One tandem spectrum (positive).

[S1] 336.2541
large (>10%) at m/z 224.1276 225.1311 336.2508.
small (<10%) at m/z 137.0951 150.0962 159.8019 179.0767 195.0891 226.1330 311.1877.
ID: The ion is C20H34NO3+. (p = 0.98). Retention time: 7.9 min.
Peaks:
- 336.2508 = C20H34NO3+ (precursor)
- 224.1276 = C12H18NO3+
- 137.0951 = C9H13O+

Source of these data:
Listed for the study as a whole: Acropora, Porites
Acquired on: maXis
Setting: Malden island
Material: coral or algae tissue disc
Transect sample: E
Method: maXis qTOF positive mode
Extract: 70% methanol
Project: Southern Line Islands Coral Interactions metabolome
